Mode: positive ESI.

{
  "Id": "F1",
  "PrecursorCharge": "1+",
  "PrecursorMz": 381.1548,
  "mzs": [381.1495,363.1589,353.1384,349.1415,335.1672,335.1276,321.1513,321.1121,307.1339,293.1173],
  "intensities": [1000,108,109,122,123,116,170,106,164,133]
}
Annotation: No annotation. tR 7.6 min.

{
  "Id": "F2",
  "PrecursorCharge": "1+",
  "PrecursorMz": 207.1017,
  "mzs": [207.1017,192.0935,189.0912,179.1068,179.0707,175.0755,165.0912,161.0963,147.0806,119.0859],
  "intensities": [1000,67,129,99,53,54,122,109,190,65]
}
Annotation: Ion formula C12H15O3+; adduct and structure open. tR 7.8 min.
Peak assignments: 119.0859: C9H11+ (C3H4O3 lost); 147.0806: C10H11O+ (C2H4O2 lost); 161.0963: C11H13O+ (CH2O2 lost); 165.0912: C10H13O2+ (C2H2O lost); 175.0755: C11H11O2+ (CH4O lost); 179.0707: C10H11O3+ (C2H4 lost); 179.1068: C11H15O2+ (CO lost); 189.0912: C12H13O2+ (H2O lost); 207.1017: precursor

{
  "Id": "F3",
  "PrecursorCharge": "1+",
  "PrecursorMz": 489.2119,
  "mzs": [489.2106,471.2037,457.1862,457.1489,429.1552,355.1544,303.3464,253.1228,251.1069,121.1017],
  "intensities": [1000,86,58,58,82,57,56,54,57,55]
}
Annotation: No confident match or formula. tR 9.0 min.

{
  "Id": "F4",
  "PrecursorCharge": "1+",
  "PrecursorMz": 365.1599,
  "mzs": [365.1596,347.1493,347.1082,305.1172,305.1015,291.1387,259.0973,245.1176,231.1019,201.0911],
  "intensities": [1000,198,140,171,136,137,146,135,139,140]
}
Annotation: Ion formula C19H25O7+; adduct and structure open. tR 7.5 min.
Peak assignments: 201.0911: C13H13O2+ (C6H12O5 lost); 231.1019: C14H15O3+ (C5H10O4 lost); 245.1176: C15H17O3+ (C4H8O4 lost); 259.0973: C15H15O4+ (C4H10O3 lost); 347.1493: C19H23O6+ (H2O lost); 365.1596: precursor

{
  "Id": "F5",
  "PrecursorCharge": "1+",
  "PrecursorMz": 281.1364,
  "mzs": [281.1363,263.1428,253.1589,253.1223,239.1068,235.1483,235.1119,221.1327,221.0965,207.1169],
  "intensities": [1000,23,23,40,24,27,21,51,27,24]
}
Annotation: Not annotated. tR 9.6 min.

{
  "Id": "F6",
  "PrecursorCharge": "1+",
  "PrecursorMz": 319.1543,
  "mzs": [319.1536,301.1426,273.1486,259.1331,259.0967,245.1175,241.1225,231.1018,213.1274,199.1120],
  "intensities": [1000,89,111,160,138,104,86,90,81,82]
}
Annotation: Ion formula C18H23O5+; adduct and structure open. tR 9.4 min.
Peak assignments: 199.1120: C14H15O+ (C4H8O4 lost); 213.1274: C15H17O+ (C3H6O4 lost); 231.1018: C14H15O3+ (C4H8O2 lost); 241.1225: C16H17O2+ (C2H6O3 lost); 245.1175: C15H17O3+ (C3H6O2 lost); 259.0967: C15H15O4+ (C3H8O lost); 259.1331: C16H19O3+ (C2H4O2 lost); 273.1486: C17H21O3+ (CH2O2 lost); 319.1536: precursor

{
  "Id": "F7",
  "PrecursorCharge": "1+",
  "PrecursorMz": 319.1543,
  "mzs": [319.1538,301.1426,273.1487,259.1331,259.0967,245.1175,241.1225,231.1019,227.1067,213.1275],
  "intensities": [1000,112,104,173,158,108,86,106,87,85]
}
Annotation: Ion formula C18H23O5+; adduct and structure open. tR 8.7 min.
Peak assignments: 213.1275: C15H17O+ (C3H6O4 lost); 227.1067: C15H15O2+ (C3H8O3 lost); 231.1019: C14H15O3+ (C4H8O2 lost); 241.1225: C16H17O2+ (C2H6O3 lost); 245.1175: C15H17O3+ (C3H6O2 lost); 259.0967: C15H15O4+ (C3H8O lost); 259.1331: C16H19O3+ (C2H4O2 lost); 273.1487: C17H21O3+ (CH2O2 lost); 319.1538: precursor

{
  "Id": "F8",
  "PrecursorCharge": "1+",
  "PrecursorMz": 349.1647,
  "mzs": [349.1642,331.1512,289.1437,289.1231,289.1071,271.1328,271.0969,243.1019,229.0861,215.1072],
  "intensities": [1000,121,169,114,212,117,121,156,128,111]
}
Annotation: Likely formula C19H24O6 ([M+H]+, ion C19H25O6+). tR 8.6 min.
Peak assignments: 215.1072: C14H15O2+ (C5H10O4 lost); 229.0861: C14H13O3+ (C5H12O3 lost); 243.1019: C15H15O3+ (C4H10O3 lost); 271.0969: C16H15O4+ (C3H10O2 lost); 271.1328: C17H19O3+ (C2H6O3 lost); 289.1071: C16H17O5+ (C3H8O lost); 289.1437: C17H21O4+ (C2H4O2 lost); 349.1642: precursor

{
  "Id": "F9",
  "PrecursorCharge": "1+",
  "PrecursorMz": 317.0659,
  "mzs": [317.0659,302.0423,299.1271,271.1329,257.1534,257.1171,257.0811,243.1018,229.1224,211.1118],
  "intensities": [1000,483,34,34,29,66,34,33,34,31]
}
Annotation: Ion formula C16H13O7+; adduct and structure open. tR 8.7 min.
Peak assignments: 302.0423: C15H10O7+•; 317.0659: precursor

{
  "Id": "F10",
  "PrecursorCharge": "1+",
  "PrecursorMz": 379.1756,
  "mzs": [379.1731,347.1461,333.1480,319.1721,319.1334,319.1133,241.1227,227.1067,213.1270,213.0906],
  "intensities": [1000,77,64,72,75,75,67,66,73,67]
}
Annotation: Unassigned. tR 9.7 min.

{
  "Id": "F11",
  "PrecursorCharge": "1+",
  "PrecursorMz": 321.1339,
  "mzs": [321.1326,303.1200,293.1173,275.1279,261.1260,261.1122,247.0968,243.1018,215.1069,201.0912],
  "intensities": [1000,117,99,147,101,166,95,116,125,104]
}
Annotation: Ion formula C17H21O6+; adduct and structure open. tR 7.5 min.
Peak assignments: 201.0912: C13H13O2+ (C4H8O4 lost); 215.1069: C14H15O2+ (C3H6O4 lost); 243.1018: C15H15O3+ (C2H6O3 lost); 247.0968: C14H15O4+ (C3H6O2 lost); 261.1122: C15H17O4+ (C2H4O2 lost); 275.1279: C16H19O4+ (CH2O2 lost); 321.1326: precursor

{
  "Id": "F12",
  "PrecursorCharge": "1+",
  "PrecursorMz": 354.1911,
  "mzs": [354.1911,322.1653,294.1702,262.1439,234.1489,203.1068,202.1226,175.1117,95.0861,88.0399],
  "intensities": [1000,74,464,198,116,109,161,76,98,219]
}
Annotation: Likely formula C18H27NO6 ([M+H]+, ion C18H28NO6+). tR 7.6 min.
Possible structures for C18H27NO6 [M+H]+ (probability): COC(=O)CC1C(C(C)=CC=CC(C)C(=O)OC)CNC1C(=O)OC (in silico) (14%); other (86%)
Peak assignments: 88.0399: C3H6NO2+; 95.0861: C7H11+; 175.1117: C12H15O+ (C6H13NO5 lost); 202.1226: C13H16NO+ (C5H12O5 lost); 203.1068: C13H15O2+ (C5H13NO4 lost); 234.1489: C14H20NO2+ (C4H8O4 lost); 262.1439: C15H20NO3+ (C3H8O3 lost); 294.1702: C16H24NO4+ (C2H4O2 lost); 322.1653: C17H24NO5+ (CH4O lost); 354.1911: precursor

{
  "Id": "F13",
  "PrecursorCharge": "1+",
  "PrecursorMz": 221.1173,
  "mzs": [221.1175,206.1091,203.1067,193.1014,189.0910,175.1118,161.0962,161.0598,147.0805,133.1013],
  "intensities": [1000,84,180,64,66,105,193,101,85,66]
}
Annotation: Ion formula C13H17O3+; adduct and structure open. tR 8.8 min.
Peak assignments: 133.1013: C10H13+ (C3H4O3 lost); 147.0805: C10H11O+ (C3H6O2 lost); 161.0598: C10H9O2+ (C3H8O lost); 161.0962: C11H13O+ (C2H4O2 lost); 175.1118: C12H15O+ (CH2O2 lost); 189.0910: C12H13O2+ (CH4O lost); 203.1067: C13H15O2+ (H2O lost); 221.1175: precursor

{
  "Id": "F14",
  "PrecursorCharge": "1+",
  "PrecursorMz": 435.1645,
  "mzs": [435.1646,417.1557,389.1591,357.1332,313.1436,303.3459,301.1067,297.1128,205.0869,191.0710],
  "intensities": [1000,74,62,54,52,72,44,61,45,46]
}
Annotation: Likely formula C22H26O9 ([M+H]+, ion C22H27O9+). tR 7.7 min.
Peak assignments: 191.0710: C11H11O3+; 205.0869: C12H13O3+; 297.1128: C18H17O4+ (C4H10O5 lost); 313.1436: C19H21O4+ (C3H6O5 lost); 357.1332: C20H21O6+ (C2H6O3 lost); 417.1557: C22H25O8+ (H2O lost); 435.1646: precursor

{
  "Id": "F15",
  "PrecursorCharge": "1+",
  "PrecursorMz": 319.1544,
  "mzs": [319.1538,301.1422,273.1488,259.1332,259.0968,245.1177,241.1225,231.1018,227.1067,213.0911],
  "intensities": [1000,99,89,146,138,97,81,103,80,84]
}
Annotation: Ion formula C18H23O5+; adduct and structure open. tR 8.9 min.
Peak assignments: 213.0911: C14H13O2+ (C4H10O3 lost); 227.1067: C15H15O2+ (C3H8O3 lost); 231.1018: C14H15O3+ (C4H8O2 lost); 241.1225: C16H17O2+ (C2H6O3 lost); 245.1177: C15H17O3+ (C3H6O2 lost); 259.0968: C15H15O4+ (C3H8O lost); 259.1332: C16H19O3+ (C2H4O2 lost); 273.1488: C17H21O3+ (CH2O2 lost); 319.1538: precursor

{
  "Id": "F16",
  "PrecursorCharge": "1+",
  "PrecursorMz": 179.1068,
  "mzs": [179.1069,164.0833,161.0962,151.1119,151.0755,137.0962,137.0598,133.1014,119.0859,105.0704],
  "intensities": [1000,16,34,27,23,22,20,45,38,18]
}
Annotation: Ion formula C11H15O2+; adduct and structure open. tR 9.5 min.
Peak assignments: 105.0704: C8H9+ (C3H6O2 lost); 119.0859: C9H11+ (C2H4O2 lost); 133.1014: C10H13+ (CH2O2 lost); 137.0598: C8H9O2+ (C3H6 lost); 137.0962: C9H13O+ (C2H2O lost); 151.0755: C9H11O2+ (C2H4 lost); 151.1119: C10H15O+ (CO lost); 161.0962: C11H13O+ (H2O lost); 164.0833: C10H12O2+•; 179.1069: precursor

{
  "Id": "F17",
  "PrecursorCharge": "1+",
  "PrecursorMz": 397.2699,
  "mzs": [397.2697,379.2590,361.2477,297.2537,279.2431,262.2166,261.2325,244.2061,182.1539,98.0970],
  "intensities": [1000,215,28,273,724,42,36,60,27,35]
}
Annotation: Tentative composition C21H37N2O5+. tR 7.8 min.
Peak assignments: 98.0970: C6H12N+; 244.2061: C17H26N+ (C4H11NO5 lost); 261.2325: C17H29N2+ (C4H8O5 lost); 262.2166: C17H28NO+ (C4H9NO4 lost); 279.2431: C17H31N2O+ (C4H6O4 lost); 297.2537: C17H33N2O2+ (C4H4O3 lost); 379.2590: C21H35N2O4+ (H2O lost); 397.2697: precursor

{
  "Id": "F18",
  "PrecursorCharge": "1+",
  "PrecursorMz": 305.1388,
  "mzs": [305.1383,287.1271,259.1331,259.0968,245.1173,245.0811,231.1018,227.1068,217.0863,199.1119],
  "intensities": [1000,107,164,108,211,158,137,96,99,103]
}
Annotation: Ion formula C17H21O5+; adduct and structure open. tR 7.7 min.
Peak assignments: 199.1119: C14H15O+ (C3H6O4 lost); 217.0863: C13H13O3+ (C4H8O2 lost); 227.1068: C15H15O2+ (C2H6O3 lost); 231.1018: C14H15O3+ (C3H6O2 lost); 245.0811: C14H13O4+ (C3H8O lost); 245.1173: C15H17O3+ (C2H4O2 lost); 259.0968: C15H15O4+ (C2H6O lost); 259.1331: C16H19O3+ (CH2O2 lost); 305.1383: precursor

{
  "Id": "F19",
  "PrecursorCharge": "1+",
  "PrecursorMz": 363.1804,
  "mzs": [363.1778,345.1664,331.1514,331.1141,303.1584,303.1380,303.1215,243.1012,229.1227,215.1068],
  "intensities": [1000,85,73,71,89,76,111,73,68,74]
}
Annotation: No confident match or formula. tR 10.2 min.

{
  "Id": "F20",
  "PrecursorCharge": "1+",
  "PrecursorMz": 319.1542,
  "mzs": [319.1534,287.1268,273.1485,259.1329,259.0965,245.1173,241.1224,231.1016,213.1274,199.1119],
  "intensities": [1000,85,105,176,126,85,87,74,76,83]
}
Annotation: Ion formula C18H23O5+; adduct and structure open. tR 9.5 min.
Peak assignments: 199.1119: C14H15O+ (C4H8O4 lost); 213.1274: C15H17O+ (C3H6O4 lost); 231.1016: C14H15O3+ (C4H8O2 lost); 241.1224: C16H17O2+ (C2H6O3 lost); 245.1173: C15H17O3+ (C3H6O2 lost); 259.0965: C15H15O4+ (C3H8O lost); 259.1329: C16H19O3+ (C2H4O2 lost); 273.1485: C17H21O3+ (CH2O2 lost); 319.1534: precursor

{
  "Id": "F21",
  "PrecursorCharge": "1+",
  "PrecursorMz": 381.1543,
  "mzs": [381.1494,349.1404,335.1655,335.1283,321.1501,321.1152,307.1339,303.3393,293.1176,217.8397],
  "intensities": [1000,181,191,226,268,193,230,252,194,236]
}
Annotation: No annotation. tR 7.8 min.

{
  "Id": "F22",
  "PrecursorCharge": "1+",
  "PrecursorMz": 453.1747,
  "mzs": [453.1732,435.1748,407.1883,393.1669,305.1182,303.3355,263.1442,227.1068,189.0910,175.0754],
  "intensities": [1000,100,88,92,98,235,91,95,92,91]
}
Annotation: Unassigned. tR 7.7 min.

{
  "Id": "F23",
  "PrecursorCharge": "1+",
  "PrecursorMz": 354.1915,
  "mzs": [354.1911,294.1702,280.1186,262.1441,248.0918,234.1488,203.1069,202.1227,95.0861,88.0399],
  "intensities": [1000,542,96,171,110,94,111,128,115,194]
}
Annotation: Likely formula C18H27NO6 ([M+H]+, ion C18H28NO6+). tR 7.5 min.
Possible structures for C18H27NO6 [M+H]+ (probability): COC(=O)CC1C(C(C)=CC=CC(C)C(=O)OC)CNC1C(=O)OC (in silico) (14%); other (86%)
Peak assignments: 88.0399: C3H6NO2+; 95.0861: C7H11+; 202.1227: C13H16NO+ (C5H12O5 lost); 203.1069: C13H15O2+ (C5H13NO4 lost); 234.1488: C14H20NO2+ (C4H8O4 lost); 262.1441: C15H20NO3+ (C3H8O3 lost); 280.1186: C14H18NO5+ (C4H10O lost); 294.1702: C16H24NO4+ (C2H4O2 lost); 354.1911: precursor

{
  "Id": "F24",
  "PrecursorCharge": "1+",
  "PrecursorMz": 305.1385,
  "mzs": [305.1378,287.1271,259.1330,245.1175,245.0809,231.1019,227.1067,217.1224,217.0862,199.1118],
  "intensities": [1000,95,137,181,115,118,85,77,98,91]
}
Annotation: Ion formula C17H21O5+; adduct and structure open. tR 8.1 min.
Peak assignments: 199.1118: C14H15O+ (C3H6O4 lost); 217.0862: C13H13O3+ (C4H8O2 lost); 217.1224: C14H17O2+ (C3H4O3 lost); 227.1067: C15H15O2+ (C2H6O3 lost); 231.1019: C14H15O3+ (C3H6O2 lost); 245.0809: C14H13O4+ (C3H8O lost); 245.1175: C15H17O3+ (C2H4O2 lost); 259.1330: C16H19O3+ (CH2O2 lost); 305.1378: precursor

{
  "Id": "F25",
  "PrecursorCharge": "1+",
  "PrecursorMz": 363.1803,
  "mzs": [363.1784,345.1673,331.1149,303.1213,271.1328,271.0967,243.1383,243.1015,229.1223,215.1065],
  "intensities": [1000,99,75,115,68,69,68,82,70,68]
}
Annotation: Unknown. tR 9.8 min.

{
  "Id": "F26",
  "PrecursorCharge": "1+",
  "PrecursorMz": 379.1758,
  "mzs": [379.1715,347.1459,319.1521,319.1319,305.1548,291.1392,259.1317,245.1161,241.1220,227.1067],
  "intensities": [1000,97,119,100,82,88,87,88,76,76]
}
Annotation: Unknown. tR 10.1 min.

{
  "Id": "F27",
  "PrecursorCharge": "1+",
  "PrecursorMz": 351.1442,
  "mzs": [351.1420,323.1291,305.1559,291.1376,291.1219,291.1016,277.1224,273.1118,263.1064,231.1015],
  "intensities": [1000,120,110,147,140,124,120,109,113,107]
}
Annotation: No annotation. tR 8.1 min.

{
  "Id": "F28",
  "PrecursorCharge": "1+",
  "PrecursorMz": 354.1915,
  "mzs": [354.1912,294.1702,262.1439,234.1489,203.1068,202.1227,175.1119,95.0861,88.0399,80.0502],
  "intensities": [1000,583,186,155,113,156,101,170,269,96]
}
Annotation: Likely formula C18H27NO6 ([M+H]+, ion C18H28NO6+). tR 7.4 min.
Possible structures for C18H27NO6 [M+H]+ (probability): COC(=O)CC1C(C(C)=CC=CC(C)C(=O)OC)CNC1C(=O)OC (in silico) (14%); other (86%)
Peak assignments: 80.0502: C5H6N+; 88.0399: C3H6NO2+; 95.0861: C7H11+; 175.1119: C12H15O+ (C6H13NO5 lost); 202.1227: C13H16NO+ (C5H12O5 lost); 203.1068: C13H15O2+ (C5H13NO4 lost); 234.1489: C14H20NO2+ (C4H8O4 lost); 262.1439: C15H20NO3+ (C3H8O3 lost); 294.1702: C16H24NO4+ (C2H4O2 lost); 354.1912: precursor

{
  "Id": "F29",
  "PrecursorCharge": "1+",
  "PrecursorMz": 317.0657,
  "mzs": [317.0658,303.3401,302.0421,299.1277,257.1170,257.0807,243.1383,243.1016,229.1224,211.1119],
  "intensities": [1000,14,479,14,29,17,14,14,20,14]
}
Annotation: Ion formula C16H13O7+; adduct and structure open. tR 8.5 min.
Peak assignments: 302.0421: C15H10O7+•; 317.0658: precursor

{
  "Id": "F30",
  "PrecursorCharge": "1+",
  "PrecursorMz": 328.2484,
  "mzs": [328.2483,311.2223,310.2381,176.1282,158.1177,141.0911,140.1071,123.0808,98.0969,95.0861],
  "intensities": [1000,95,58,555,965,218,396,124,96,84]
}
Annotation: [M+H]+ of C18H33NO4; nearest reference CC(C)CC1NC(=O)CCCCCCCC(C)OC(=O)CC1O, or a close isomer. tR 9.6 min.
Peak assignments: 123.0808: C8H11O+; 140.1071: C8H14NO+ (C10H20O3 lost); 158.1177: C8H16NO2+ (C10H18O2 lost); 176.1282: C8H18NO3+ (C10H16O lost); 310.2381: C18H32NO3+ (H2O lost); 328.2483: precursor

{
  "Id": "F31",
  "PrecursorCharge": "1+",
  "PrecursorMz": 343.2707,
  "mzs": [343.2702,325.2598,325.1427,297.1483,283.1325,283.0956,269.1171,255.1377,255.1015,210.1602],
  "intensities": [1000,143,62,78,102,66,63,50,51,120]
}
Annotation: Unassigned. tR 8.1 min.

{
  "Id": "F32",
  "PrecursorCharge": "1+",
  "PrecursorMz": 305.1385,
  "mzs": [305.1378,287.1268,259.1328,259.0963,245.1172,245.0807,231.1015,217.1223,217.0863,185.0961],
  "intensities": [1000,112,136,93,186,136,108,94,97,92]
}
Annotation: Ion formula C17H21O5+; adduct and structure open. tR 7.9 min.
Peak assignments: 185.0961: C13H13O+ (C4H8O4 lost); 217.0863: C13H13O3+ (C4H8O2 lost); 217.1223: C14H17O2+ (C3H4O3 lost); 231.1015: C14H15O3+ (C3H6O2 lost); 245.1172: C15H17O3+ (C2H4O2 lost); 259.1328: C16H19O3+ (CH2O2 lost); 305.1378: precursor

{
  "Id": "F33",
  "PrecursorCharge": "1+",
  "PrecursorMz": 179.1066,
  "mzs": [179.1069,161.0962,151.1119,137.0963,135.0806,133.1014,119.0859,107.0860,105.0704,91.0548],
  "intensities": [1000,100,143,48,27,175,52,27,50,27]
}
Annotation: Ion formula C11H15O2+; adduct and structure open. tR 9.2 min.
Peak assignments: 91.0548: C7H7+ (C4H8O2 lost); 105.0704: C8H9+ (C3H6O2 lost); 107.0860: C8H11+ (C3H4O2 lost); 119.0859: C9H11+ (C2H4O2 lost); 133.1014: C10H13+ (CH2O2 lost); 135.0806: C9H11O+ (C2H4O lost); 137.0963: C9H13O+ (C2H2O lost); 151.1119: C10H15O+ (CO lost); 161.0962: C11H13O+ (H2O lost); 179.1069: precursor

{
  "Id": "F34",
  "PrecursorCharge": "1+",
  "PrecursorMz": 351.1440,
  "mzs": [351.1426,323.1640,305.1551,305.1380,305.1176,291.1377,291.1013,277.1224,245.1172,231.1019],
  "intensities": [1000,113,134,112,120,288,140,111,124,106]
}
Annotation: Unassigned. tR 7.9 min.

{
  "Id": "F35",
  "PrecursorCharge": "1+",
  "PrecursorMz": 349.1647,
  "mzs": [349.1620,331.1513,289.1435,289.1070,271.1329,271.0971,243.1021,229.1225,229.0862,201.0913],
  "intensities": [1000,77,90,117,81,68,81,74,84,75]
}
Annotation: Unknown. tR 9.0 min.

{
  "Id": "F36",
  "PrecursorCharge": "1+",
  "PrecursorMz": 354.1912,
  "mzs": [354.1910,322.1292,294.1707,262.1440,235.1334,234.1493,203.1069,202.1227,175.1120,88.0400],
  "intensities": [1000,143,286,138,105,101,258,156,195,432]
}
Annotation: Likely formula C18H27NO6 ([M+H]+, ion C18H28NO6+). tR 7.8 min.
Possible structures for C18H27NO6 [M+H]+ (probability): COC(=O)CC1C(C(C)=CC=CC(C)C(=O)OC)CNC1C(=O)OC (in silico) (12%); other (88%)
Peak assignments: 88.0400: C3H6NO2+; 175.1120: C12H15O+ (C6H13NO5 lost); 202.1227: C13H16NO+ (C5H12O5 lost); 203.1069: C13H15O2+ (C5H13NO4 lost); 234.1493: C14H20NO2+ (C4H8O4 lost); 235.1334: C14H19O3+ (C4H9NO3 lost); 262.1440: C15H20NO3+ (C3H8O3 lost); 294.1707: C16H24NO4+ (C2H4O2 lost); 354.1910: precursor

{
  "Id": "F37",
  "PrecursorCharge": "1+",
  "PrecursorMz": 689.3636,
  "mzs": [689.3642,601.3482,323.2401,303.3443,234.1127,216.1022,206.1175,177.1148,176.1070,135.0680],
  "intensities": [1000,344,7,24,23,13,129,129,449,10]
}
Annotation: Unknown. tR 8.0 min.

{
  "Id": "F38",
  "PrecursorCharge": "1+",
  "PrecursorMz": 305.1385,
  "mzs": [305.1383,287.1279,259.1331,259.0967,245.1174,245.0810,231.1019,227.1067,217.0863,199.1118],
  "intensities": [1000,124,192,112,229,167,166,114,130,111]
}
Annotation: Ion formula C17H21O5+; adduct and structure open. tR 7.5 min.
Peak assignments: 199.1118: C14H15O+ (C3H6O4 lost); 217.0863: C13H13O3+ (C4H8O2 lost); 227.1067: C15H15O2+ (C2H6O3 lost); 231.1019: C14H15O3+ (C3H6O2 lost); 245.0810: C14H13O4+ (C3H8O lost); 245.1174: C15H17O3+ (C2H4O2 lost); 259.0967: C15H15O4+ (C2H6O lost); 259.1331: C16H19O3+ (CH2O2 lost); 287.1279: C17H19O4+ (H2O lost); 305.1383: precursor

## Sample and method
Listed for the study as a whole: Synechococcus, environmental samples
Acquired on: Orbitrap QExactive HF
Preparation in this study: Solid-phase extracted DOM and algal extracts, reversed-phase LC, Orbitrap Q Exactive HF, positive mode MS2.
Material: marine DOM
Title: DOM Interlab-LCMS 2021 - lab15
Tags: DOM, Interlab Study
